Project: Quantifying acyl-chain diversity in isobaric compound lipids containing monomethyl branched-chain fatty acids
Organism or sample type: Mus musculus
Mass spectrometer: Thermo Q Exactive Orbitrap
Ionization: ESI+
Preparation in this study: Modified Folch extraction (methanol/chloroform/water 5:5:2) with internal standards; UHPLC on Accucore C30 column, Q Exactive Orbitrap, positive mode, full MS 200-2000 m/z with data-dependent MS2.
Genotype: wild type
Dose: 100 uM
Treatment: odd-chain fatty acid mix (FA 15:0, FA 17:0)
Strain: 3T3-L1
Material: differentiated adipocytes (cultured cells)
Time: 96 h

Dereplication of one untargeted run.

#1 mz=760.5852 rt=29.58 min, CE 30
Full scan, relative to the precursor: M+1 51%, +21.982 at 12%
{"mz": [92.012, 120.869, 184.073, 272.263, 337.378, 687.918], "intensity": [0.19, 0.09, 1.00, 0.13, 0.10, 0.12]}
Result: Fragments are those of a phosphatidylcholine. Mass fits PC 34:1, C42H82NO8P, as [M+H]+.
Peaks: m/z 184.073 C5H15NO4P+

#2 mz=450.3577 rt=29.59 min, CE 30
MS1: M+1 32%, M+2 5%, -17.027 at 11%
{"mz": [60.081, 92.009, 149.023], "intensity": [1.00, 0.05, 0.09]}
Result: The ion is C27H48NO4+.
Peaks: m/z 149.023 C8H5O3+ | m/z 60.081 C3H10N+

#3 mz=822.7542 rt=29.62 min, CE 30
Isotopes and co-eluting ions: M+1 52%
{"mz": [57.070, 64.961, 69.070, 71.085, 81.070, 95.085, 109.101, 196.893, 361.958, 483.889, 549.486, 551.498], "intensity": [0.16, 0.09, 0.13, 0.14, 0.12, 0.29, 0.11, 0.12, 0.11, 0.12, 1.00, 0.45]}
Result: Likely formula C51H96O6 ([M+NH4]+, ion C51H100NO6+). Class: Glycerolipids.
Peaks: m/z 549.486 C35H65O4+ | m/z 109.101 C8H13+ | m/z 95.085 C7H11+ | m/z 81.070 C6H9+ | m/z 71.085 C5H11+ | m/z 69.070 C5H9+ | m/z 57.070 C4H9+

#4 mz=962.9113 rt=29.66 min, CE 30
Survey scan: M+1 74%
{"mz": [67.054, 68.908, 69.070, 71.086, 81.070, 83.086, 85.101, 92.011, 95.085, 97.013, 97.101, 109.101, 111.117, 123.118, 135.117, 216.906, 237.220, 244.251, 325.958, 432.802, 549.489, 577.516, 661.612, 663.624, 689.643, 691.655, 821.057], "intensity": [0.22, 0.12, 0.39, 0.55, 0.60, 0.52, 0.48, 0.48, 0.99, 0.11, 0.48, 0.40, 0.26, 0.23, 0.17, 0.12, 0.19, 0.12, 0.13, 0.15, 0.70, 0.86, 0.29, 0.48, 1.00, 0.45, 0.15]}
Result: triacylglycerol; TG 58:1; C61H116O6; [M+NH4]+.
Peaks: m/z 689.643 C45H85O4+ | m/z 661.612 C43H81O4+ | m/z 577.516 C37H69O4+ | m/z 237.220 C16H29O+ | m/z 135.117 C10H15+ | m/z 111.117 C8H15+ | m/z 109.101 C8H13+ | m/z 97.101 C7H13+ | m/z 97.013 CH5O5+ | m/z 95.085 C7H11+ | m/z 85.101 C6H13+ | m/z 83.086 C6H11+ | m/z 81.070 C6H9+ | m/z 71.086 C5H11+ | m/z 69.070 C5H9+ | m/z 67.054 C5H7+

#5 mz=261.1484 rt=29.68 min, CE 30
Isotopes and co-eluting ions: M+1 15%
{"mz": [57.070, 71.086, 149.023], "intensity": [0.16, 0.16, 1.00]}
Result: The ion is C16H21O3+. Class: Benzene and substituted derivatives.
Peaks: m/z 149.023 C8H5O3+ loss of C8H16 | m/z 71.086 C5H11+ loss of C11H10O3 | m/z 57.070 C4H9+
